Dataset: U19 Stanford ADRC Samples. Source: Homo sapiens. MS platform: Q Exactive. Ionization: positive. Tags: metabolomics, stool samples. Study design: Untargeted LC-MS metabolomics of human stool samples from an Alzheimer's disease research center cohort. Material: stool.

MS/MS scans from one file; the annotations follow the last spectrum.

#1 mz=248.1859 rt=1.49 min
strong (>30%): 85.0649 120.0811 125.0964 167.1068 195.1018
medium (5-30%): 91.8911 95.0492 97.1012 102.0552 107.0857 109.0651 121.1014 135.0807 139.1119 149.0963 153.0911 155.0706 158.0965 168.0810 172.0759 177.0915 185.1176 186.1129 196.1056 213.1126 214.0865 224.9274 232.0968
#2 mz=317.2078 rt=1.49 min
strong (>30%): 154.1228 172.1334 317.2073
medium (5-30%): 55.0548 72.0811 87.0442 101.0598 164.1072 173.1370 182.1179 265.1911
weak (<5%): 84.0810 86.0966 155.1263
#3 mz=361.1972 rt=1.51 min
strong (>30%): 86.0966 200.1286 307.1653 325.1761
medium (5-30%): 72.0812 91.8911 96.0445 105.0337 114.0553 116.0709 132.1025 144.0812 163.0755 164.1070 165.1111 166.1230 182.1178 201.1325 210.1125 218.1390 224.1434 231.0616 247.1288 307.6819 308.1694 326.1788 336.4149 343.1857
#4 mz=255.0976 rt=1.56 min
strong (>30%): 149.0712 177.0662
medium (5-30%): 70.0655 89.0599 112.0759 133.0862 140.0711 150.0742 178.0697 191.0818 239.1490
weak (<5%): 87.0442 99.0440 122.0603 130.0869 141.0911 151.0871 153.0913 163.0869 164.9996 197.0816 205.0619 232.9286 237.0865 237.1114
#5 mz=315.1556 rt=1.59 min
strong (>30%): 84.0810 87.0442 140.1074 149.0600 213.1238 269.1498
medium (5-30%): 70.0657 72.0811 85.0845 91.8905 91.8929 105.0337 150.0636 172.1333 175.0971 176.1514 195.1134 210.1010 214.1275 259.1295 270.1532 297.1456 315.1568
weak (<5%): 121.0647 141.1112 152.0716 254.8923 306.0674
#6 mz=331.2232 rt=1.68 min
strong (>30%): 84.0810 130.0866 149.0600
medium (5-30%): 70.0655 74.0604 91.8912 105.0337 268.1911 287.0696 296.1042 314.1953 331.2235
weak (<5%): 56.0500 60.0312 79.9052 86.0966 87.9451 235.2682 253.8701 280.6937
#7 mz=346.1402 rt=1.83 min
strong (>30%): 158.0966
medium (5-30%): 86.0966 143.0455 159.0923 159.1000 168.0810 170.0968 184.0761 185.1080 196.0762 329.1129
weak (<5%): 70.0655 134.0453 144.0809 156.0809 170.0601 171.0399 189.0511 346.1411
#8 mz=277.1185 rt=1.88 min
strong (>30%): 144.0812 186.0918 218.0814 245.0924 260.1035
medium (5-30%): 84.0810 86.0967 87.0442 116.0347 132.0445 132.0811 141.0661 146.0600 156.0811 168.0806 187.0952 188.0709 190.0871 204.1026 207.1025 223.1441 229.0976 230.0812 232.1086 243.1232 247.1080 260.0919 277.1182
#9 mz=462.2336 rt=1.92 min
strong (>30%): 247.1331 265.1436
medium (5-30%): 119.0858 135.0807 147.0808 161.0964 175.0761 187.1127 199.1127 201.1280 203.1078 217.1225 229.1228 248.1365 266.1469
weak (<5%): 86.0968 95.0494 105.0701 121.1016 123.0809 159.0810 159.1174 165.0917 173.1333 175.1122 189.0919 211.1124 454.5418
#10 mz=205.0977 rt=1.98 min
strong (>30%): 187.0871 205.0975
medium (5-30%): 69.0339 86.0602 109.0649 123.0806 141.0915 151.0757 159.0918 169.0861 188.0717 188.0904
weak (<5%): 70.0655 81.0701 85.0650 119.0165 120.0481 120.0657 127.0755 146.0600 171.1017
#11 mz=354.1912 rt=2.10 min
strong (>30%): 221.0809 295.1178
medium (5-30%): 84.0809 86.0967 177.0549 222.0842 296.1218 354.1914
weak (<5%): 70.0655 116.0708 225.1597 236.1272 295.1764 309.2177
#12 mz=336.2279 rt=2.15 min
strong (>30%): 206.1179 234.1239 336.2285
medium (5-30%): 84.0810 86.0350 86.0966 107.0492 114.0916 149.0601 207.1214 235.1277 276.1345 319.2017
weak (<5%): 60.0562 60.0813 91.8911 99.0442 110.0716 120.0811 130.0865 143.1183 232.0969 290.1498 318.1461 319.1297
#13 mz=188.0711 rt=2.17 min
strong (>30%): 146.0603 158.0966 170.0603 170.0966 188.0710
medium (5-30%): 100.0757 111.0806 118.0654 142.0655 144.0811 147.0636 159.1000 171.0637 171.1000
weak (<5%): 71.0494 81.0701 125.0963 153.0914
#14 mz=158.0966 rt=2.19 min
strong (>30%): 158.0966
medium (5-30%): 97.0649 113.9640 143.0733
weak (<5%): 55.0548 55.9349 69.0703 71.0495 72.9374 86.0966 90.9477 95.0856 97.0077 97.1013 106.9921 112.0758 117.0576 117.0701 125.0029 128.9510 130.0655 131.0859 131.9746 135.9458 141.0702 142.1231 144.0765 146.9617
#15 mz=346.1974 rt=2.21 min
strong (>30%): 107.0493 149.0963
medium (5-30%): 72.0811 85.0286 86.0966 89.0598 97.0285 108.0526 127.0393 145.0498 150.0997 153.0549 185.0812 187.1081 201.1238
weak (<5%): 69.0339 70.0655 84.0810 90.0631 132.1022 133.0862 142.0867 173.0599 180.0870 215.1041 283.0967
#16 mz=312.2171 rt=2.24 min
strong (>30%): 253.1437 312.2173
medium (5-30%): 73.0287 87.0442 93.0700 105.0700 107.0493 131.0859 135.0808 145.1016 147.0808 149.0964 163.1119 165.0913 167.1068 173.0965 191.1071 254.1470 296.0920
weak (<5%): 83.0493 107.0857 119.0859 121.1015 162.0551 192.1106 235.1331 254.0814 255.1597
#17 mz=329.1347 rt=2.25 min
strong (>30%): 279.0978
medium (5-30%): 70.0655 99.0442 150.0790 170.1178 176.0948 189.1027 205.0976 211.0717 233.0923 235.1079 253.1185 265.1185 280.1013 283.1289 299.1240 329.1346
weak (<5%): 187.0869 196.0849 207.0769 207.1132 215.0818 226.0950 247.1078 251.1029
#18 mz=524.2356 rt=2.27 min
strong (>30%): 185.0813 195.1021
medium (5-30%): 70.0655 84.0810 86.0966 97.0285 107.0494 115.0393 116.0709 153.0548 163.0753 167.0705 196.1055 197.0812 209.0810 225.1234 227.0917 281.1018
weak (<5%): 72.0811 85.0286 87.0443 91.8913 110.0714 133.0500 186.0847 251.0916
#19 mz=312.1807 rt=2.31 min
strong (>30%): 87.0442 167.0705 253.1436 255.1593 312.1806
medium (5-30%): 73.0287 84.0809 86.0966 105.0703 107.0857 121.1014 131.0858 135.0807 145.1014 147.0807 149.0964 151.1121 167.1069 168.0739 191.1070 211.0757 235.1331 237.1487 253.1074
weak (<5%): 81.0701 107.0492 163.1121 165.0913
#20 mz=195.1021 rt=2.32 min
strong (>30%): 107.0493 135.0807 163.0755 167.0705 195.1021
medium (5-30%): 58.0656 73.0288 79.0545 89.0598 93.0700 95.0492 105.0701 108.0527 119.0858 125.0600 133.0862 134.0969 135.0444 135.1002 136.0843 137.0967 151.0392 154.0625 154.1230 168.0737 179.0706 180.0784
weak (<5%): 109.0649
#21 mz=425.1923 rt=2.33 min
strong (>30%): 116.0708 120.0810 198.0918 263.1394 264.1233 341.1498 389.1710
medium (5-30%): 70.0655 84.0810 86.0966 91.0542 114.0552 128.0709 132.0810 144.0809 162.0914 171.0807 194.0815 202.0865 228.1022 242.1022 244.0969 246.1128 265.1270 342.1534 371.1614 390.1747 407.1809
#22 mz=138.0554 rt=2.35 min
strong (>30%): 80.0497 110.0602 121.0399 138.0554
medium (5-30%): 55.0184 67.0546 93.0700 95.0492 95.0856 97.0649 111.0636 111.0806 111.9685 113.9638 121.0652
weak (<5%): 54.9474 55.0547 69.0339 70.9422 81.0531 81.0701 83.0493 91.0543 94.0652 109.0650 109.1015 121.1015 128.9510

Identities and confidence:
1 (248.1859): Composition C12H26NO4+; not identified further.
Peak formulas, by exact mass: 85.0649: C5H9O+ | 95.0492: C6H7O+ | 97.1012: C7H13+ | 107.0857: C8H11+ | 109.0651: C7H9O+ | 121.1014: C9H13+ | 125.0964: C8H13O+ | 135.0807: C9H11O+ | 139.1119: C9H15O+ | 149.0963: C10H13O+ (C2H13NO3 lost) | 153.0911: C9H13O2+ (C3H13NO2 lost) | 167.1068: C10H15O2+ (C2H11NO2 lost) | 185.1176: C10H17O3+ (C2H9NO lost) | 186.1129: C9H16NO3+ (C3H10O lost)
2 (317.2078): C15H29N2O5+; most likely C15H28N2O5 as [M+H]+. No structure assigned. (p = 0.95).
Ranked candidates for C15H28N2O5 [M+H]+: 0.12 CCC(O)CC(=O)NC(C(=O)NC(C(=O)O)C(C)C)C(C)C (in silico) | 0.88 something else
Peak formulas, by exact mass: 55.0548: C4H7+ | 72.0811: C4H10N+ | 86.0966: C5H12N+ | 87.0442: C4H7O2+ | 101.0598: C5H9O2+ | 154.1228: C9H16NO+ | 164.1072: C10H14NO+ | 172.1334: C9H18NO2+ | 182.1179: C10H16NO2+ | 317.2073: C15H29N2O5+ (precursor)
3 (361.1972): C16H29N2O7+; most likely C16H28N2O7 as [M+H]+. No structure assigned. Likely class: Carboxylic acids and derivatives. (p = 0.75).
Peak formulas, by exact mass: 72.0812: C4H10N+ | 86.0966: C5H12N+ | 96.0445: C5H6NO+ | 105.0337: C7H5O+ | 114.0553: C5H8NO2+ | 116.0709: C5H10NO2+ | 132.1025: C6H14NO2+ | 144.0812: C10H10N+ | 163.0755: C10H11O2+ | 164.1070: C10H14NO+ | 166.1230: C10H16NO+ | 182.1178: C10H16NO2+ | 200.1286: C10H18NO3+ | 210.1125: C11H16NO3+ | 218.1390: C10H20NO4+ | 231.0616: C8H11N2O6+ | 247.1288: C10H19N2O5+ | 307.1653: C16H23N2O4+ (3 H2O lost) | 325.1761: C16H25N2O5+ (2 H2O lost) | 343.1857: C16H27N2O6+ (H2O lost)
4 (255.0976): Composition C11H15N2O5+; not identified further.
Peak formulas, by exact mass: 70.0655: C4H8N+ | 87.0442: C4H7O2+ | 89.0599: C4H9O2+ | 99.0440: C5H7O2+ | 112.0759: C6H10NO+ | 140.0711: C7H10NO2+ | 149.0712: C8H9N2O+ | 151.0871: C8H11N2O+ | 163.0869: C9H11N2O+ (C2H4O4 lost) | 177.0662: C9H9N2O2+ (C2H6O3 lost) | 191.0818: C10H11N2O2+ (CH2O2 + H2O lost) | 237.0865: C11H13N2O4+ (H2O lost)
5 (315.1556): C14H23N2O6+; most likely C14H22N2O6 as [M+H]+. No structure assigned. (p = 0.74).
Peak formulas, by exact mass: 70.0657: C4H8N+ | 72.0811: C4H10N+ | 84.0810: C5H10N+ | 87.0442: C4H7O2+ | 105.0337: C7H5O+ | 121.0647: C8H9O+ | 140.1074: C8H14NO+ | 149.0600: C9H9O2+ | 152.0716: C8H10NO2+ | 172.1333: C9H18NO2+ | 175.0971: C8H15O4+ | 195.1134: C10H15N2O2+ | 213.1238: C10H17N2O3+ | 259.1295: C11H19N2O5+ (C3H4O lost) | 269.1498: C13H21N2O4+ (CH2O2 lost) | 297.1456: C14H21N2O5+ (H2O lost) | 315.1568: C14H23N2O6+ (precursor)
6 (331.2232): Best formula C16H30N2O5 as [M+H]+; not identified further.
Peak formulas, by exact mass: 70.0655: C4H8N+ | 74.0604: C3H8NO+ | 84.0810: C5H10N+ | 86.0966: C5H12N+ | 105.0337: C7H5O+ | 130.0866: C6H12NO2+ | 149.0600: C9H9O2+ | 268.1911: C15H26NO3+ (CH5NO2 lost) | 331.2235: C16H31N2O5+ (precursor)
7 (346.1402): C17H20N3O5+; most likely C17H19N3O5 as [M+H]+. No structure assigned. (p = 0.96).
Ranked candidates for C17H19N3O5 [M+H]+: 0.22 CC1NC(C(=O)NC(CC(=O)O)C(=O)O)Cc2c1[nH]c1ccccc21 (in silico) | 0.78 something else
Peak formulas, by exact mass: 70.0655: C4H8N+ | 86.0966: C5H12N+ | 134.0453: C4H8NO4+ | 143.0455: C5H7N2O3+ | 158.0966: C11H12N+ | 159.0923: C10H11N2+ | 168.0810: C12H10N+ | 170.0968: C12H12N+ | 184.0761: C12H10NO+ | 185.1080: C12H13N2+ | 189.0511: C6H9N2O5+ | 196.0762: C13H10NO+ | 329.1129: C17H17N2O5+ (NH3 lost) | 346.1411: C17H20N3O5+ (precursor)
8 (277.1185): Composition C14H17N2O4+; not identified further. (p = 0.91).
Peak formulas, by exact mass: 84.0810: C5H10N+ | 86.0967: C5H12N+ | 87.0442: C4H7O2+ | 116.0347: C4H6NO3+ | 132.0445: C8H6NO+ | 132.0811: C9H10N+ | 141.0661: C6H9N2O2+ | 144.0812: C10H10N+ | 146.0600: C9H8NO+ | 156.0811: C11H10N+ | 168.0806: C12H10N+ | 186.0918: C12H12NO+ (C2H5NO3 lost) | 188.0709: C11H10NO2+ (C3H7NO2 lost) | 190.0871: C11H12NO2+ (C3H5NO2 lost) | 204.1026: C12H14NO2+ (C2H3NO2 lost) | 207.1025: C12H15O3+ (C2H2N2O lost) | 218.0814: C12H12NO3+ (C2H5NO lost) | 229.0976: C13H13N2O2+ (CH4O2 lost) | 230.0812: C13H12NO3+ (CH5NO lost) | 245.0924: C13H13N2O3+ (CH4O lost) | 247.1080: C13H15N2O3+ (CH2O lost) | 260.0919: C14H14NO4+ (NH3 lost) | 277.1182: C14H17N2O4+ (precursor)
9 (462.2336): C21H36NO10+; most likely C21H32O10 as [M+NH4]+. No structure assigned. (p = 0.97).
Ranked candidates for C21H32O10 [M+NH4]+: 0.27 dihydrophaseic acid 4-O-glucoside, CC(C=CC1(O)C2(C)COC1(C)CC(OC1OC(CO)C(O)C(O)C1O)C2)=CC(=O)O | 0.05 CC1C2(OC3OC(CO)C(O)C(O)C3O)CC34CC(=O)OC3(CC(O)C4C)C1(C)CO2 | 0.68 something else
Peak formulas, by exact mass: 95.0494: C6H7O+ | 105.0701: C8H9+ | 119.0858: C9H11+ | 135.0807: C9H11O+ | 147.0808: C10H11O+ | 159.1174: C12H15+ | 161.0964: C11H13O+ | 165.0917: C10H13O2+ | 175.0761: C11H11O2+ | 187.1127: C13H15O+ | 199.1127: C14H15O+ | 201.1280: C14H17O+ | 203.1078: C13H15O2+ | 211.1124: C15H15O+ | 217.1225: C14H17O2+ | 229.1228: C15H17O2+ | 247.1331: C15H19O3+ | 265.1436: C15H21O4+
10 (205.0977): Composition C11H13N2O2+; not identified further. (p = 1.00).
Peak formulas, by exact mass: 69.0339: C4H5O+ | 70.0655: C4H8N+ | 81.0701: C6H9+ | 86.0602: C4H8NO+ | 109.0649: C7H9O+ (C4H4N2O lost) | 123.0806: C8H11O+ (C3H2N2O lost) | 127.0755: C7H11O2+ (C4H2N2 lost) | 151.0757: C9H11O2+ (C2H2N2 lost) | 159.0918: C10H11N2+ (CH2O2 lost) | 187.0871: C11H11N2O+ (H2O lost) | 188.0717: C11H10NO2+ (NH3 lost) | 205.0975: C11H13N2O2+ (precursor)
11 (354.1912): Composition C18H28NO6+; not identified further.
Peak formulas, by exact mass: 84.0809: C5H10N+ | 86.0967: C5H12N+ | 177.0549: C10H9O3+ | 221.0809: C12H13O4+ | 295.1178: C15H19O6+ (C3H9N lost) | 354.1914: C18H28NO6+ (precursor)
12 (336.2279): C18H30N3O3+; most likely C18H29N3O3 as [M+H]+. No structure assigned.
Ranked candidates for C18H29N3O3 [M+H]+: 0.20 CC(=O)NCCCCNCCCNC(=O)CCc1ccc(O)cc1 (in silico) | 0.80 something else
Peak formulas, by exact mass: 84.0810: C5H10N+ | 86.0966: C5H12N+ | 99.0442: C5H7O2+ | 107.0492: C7H7O+ | 114.0916: C6H12NO+ | 130.0865: C6H12NO2+ | 143.1183: C7H15N2O+ | 149.0601: C9H9O2+ | 206.1179: C12H16NO2+ | 234.1239: C12H16N3O2+ | 319.2017: C18H27N2O3+ (NH3 lost) | 336.2285: C18H30N3O3+ (precursor)
13 (188.0711): Composition C11H10NO2+; not identified further. May be an in-source fragment. (p = 0.99).
Peak formulas, by exact mass: 118.0654: C8H8N+ (C3H2O2 lost) | 142.0655: C10H8N+ (CH2O2 lost) | 144.0811: C10H10N+ (CO2 lost) | 146.0603: C9H8NO+ (C2H2O lost) | 170.0603: C11H8NO+ (H2O lost) | 188.0710: C11H10NO2+ (precursor)
14 (158.0966): Composition C11H12N+; not identified further. May be an in-source fragment.
Peak formulas, by exact mass: 69.0703: C5H9+ (C6H3N lost) | 117.0701: C9H9+ (C2H3N lost) | 130.0655: C9H8N+ (C2H4 lost) | 131.0859: C10H11+ (HCN lost) | 141.0702: C11H9+ (NH3 lost) | 143.0733: C10H9N+• | 158.0966: C11H12N+ (precursor)
15 (346.1974): C15H28N3O6+; most likely C15H27N3O6 as [M+H]+. No structure assigned.
Peak formulas, by exact mass: 72.0811: C4H10N+ | 85.0286: C4H5O2+ | 86.0966: C5H12N+ | 89.0598: C4H9O2+ | 97.0285: C5H5O2+ | 107.0493: C7H7O+ | 127.0393: C6H7O3+ | 133.0862: C6H13O3+ | 145.0498: C6H9O4+ | 149.0963: C10H13O+ | 153.0549: C8H9O3+ | 173.0599: C11H9O2+ | 180.0870: C6H14NO5+ | 185.0812: C9H13O4+ | 187.1081: C8H15N2O3+ | 201.1238: C9H17N2O3+
16 (312.2171): C17H30NO4+; most likely C17H30NO4 as [M]+. No structure assigned.
Ranked candidates for C17H30NO4 [M]+: 0.11 C[N+](C)(C)CCOC(=O)CC1CCC(=O)C1CC=CCCO (in silico) | 0.89 something else
Peak formulas, by exact mass: 73.0287: C3H5O2+ | 83.0493: C5H7O+ | 87.0442: C4H7O2+ | 93.0700: C7H9+ | 105.0700: C8H9+ | 107.0493: C7H7O+ | 107.0857: C8H11+ | 119.0859: C9H11+ | 121.1015: C9H13+ | 131.0859: C10H11+ | 135.0808: C9H11O+ | 145.1016: C11H13+ | 147.0808: C10H11O+ | 149.0964: C10H13O+ | 162.0551: C9H8NO2+ | 163.1119: C11H15O+ | 165.0913: C10H13O2+ | 167.1068: C10H15O2+ | 235.1331: C14H19O3+ (C3H11NO lost) | 253.1437: C14H21O4+ (C3H9N lost) | 255.1597: C14H23O4+ (C3H7N lost) | 312.2173: C17H30NO4+ (precursor)
17 (329.1347): C14H21N2O7+; most likely C14H20N2O7 as [M+H]+. No structure assigned.
Ranked candidates for C14H20N2O7 [M+H]+: 0.21 CC=C(NC1=C(OC)C(=NCC(=O)O)CC(O)(CO)C1)C(=O)O | 0.07 COC1=C(NC(C(=O)O)C(C)O)C=C(CO)CC1=NCC(=O)O (in silico) | 0.72 something else
Peak formulas, by exact mass: 70.0655: C4H8N+ | 99.0442: C5H7O2+ | 170.1178: C9H16NO2+ | 176.0948: C10H12N2O+• | 187.0869: C11H11N2O+ | 189.1027: C11H13N2O+ | 205.0976: C11H13N2O2+ | 211.0717: C9H11N2O4+ | 233.0923: C12H13N2O3+ (C2H8O4 lost) | 235.1079: C12H15N2O3+ (C2H6O4 lost) | 253.1185: C12H17N2O4+ (C2H4O3 lost) | 265.1185: C13H17N2O4+ (CH2O2 + H2O lost) | 279.0978: C13H15N2O5+ (CH6O2 lost) | 283.1289: C13H19N2O5+ (CH2O2 lost) | 299.1240: C13H19N2O6+ (CH2O lost) | 329.1346: C14H21N2O7+ (precursor)
18 (524.2356): C22H38NO13+; most likely C22H34O13 as [M+NH4]+. No structure assigned. (p = 0.96).
Peak formulas, by exact mass: 97.0285: C5H5O2+ | 107.0494: C7H7O+ | 115.0393: C5H7O3+ | 133.0500: C5H9O4+ | 153.0548: C8H9O3+ | 163.0753: C10H11O2+ | 167.0705: C9H11O3+ | 185.0813: C9H13O4+ | 195.1021: C11H15O3+ | 197.0812: C10H13O4+ | 209.0810: C11H13O4+ | 227.0917: C11H15O5+ | 251.0916: C13H15O5+ | 281.1018: C14H17O6+
19 (312.1807): Composition C16H26NO5+; not identified further.
Peak formulas, by exact mass: 73.0287: C3H5O2+ | 81.0701: C6H9+ | 87.0442: C4H7O2+ | 105.0703: C8H9+ | 107.0492: C7H7O+ | 107.0857: C8H11+ | 121.1014: C9H13+ | 131.0858: C10H11+ | 135.0807: C9H11O+ | 145.1014: C11H13+ | 147.0807: C10H11O+ | 149.0964: C10H13O+ | 151.1121: C10H15O+ | 163.1121: C11H15O+ | 165.0913: C10H13O2+ | 167.0705: C9H11O3+ | 167.1069: C10H15O2+ | 191.1070: C12H15O2+ | 235.1331: C14H19O3+ (C2H7NO2 lost) | 237.1487: C14H21O3+ (C2H5NO2 lost) | 253.1074: C13H17O5+ (C3H9N lost) | 253.1436: C14H21O4+ (C2H5NO lost) | 255.1593: C14H23O4+ (C2H3NO lost) | 312.1806: C16H26NO5+ (precursor)
20 (195.1021): Composition C11H15O3+; not identified further.
Ranked candidates for C11H14O3 [M+H]+: 0.15 2,6-Dimethoxy-4-(1-propenyl)phenol, CC=Cc1cc(OC)c(O)c(OC)c1 | 0.85 something else
Peak formulas, by exact mass: 73.0288: C3H5O2+ | 79.0545: C6H7+ | 93.0700: C7H9+ | 95.0492: C6H7O+ | 105.0701: C8H9+ (C3H6O3 lost) | 107.0493: C7H7O+ (C4H8O2 lost) | 109.0649: C7H9O+ (C4H6O2 lost) | 119.0858: C9H11+ (C2H4O3 lost) | 125.0600: C7H9O2+ (C4H6O lost) | 135.0444: C8H7O2+ (C3H8O lost) | 135.0807: C9H11O+ (C2H4O2 lost) | 137.0967: C9H13O+ (C2H2O2 lost) | 151.0392: C8H7O3+ (C3H8 lost) | 163.0755: C10H11O2+ (CH4O lost) | 167.0705: C9H11O3+ (C2H4 lost) | 179.0706: C10H11O3+ (CH4 lost) | 195.1021: C11H15O3+ (precursor)
21 (425.1923): C20H29N2O8+; most likely C20H28N2O8 as [M+H]+. No structure assigned.
Ranked candidates for C20H28N2O8 [M+H]+: 0.13 O=C(CNC(Cc1ccccc1)C(=O)N1CCCC1C(=O)O)C(O)C(O)C(O)CO (in silico) | 0.04 O=C(O)C1CCCN1C(=O)C(Cc1ccccc1)NCC1(O)OC(CO)C(O)C1O (in silico) | 0.83 something else
Peak formulas, by exact mass: 70.0655: C4H8N+ | 84.0810: C5H10N+ | 86.0966: C5H12N+ | 91.0542: C7H7+ | 114.0552: C5H8NO2+ | 116.0708: C5H10NO2+ | 120.0810: C8H10N+ | 128.0709: C6H10NO2+ | 132.0810: C9H10N+ | 144.0809: C10H10N+ | 162.0914: C10H12NO+ | 171.0807: C12H11O+ | 194.0815: C10H12NO3+ | 198.0918: C13H12NO+ | 202.0865: C12H12NO2+ | 228.1022: C14H14NO2+ | 242.1022: C11H16NO5+ | 244.0969: C14H14NO3+ | 246.1128: C14H16NO3+ | 263.1394: C14H19N2O3+ | 264.1233: C14H18NO4+ | 341.1498: C19H21N2O4+ (CH8O4 lost) | 371.1614: C20H23N2O5+ (3 H2O lost) | 389.1710: C20H25N2O6+ (2 H2O lost) | 407.1809: C20H27N2O7+ (H2O lost)
22 (138.0554): Composition C7H8NO2+; not identified further. (p = 0.96).
Peak formulas, by exact mass: 55.0184: C3H3O+ (C4H5NO lost) | 55.0547: C4H7+ (C3HNO2 lost) | 67.0546: C5H7+ (C2HNO2 lost) | 69.0339: C4H5O+ (C3H3NO lost) | 80.0497: C5H6N+ (C2H2O2 lost) | 83.0493: C5H7O+ (C2HNO lost) | 95.0492: C6H7O+ (HNCO lost) | 110.0602: C6H8NO+ (CO lost) | 138.0554: C7H8NO2+ (precursor)
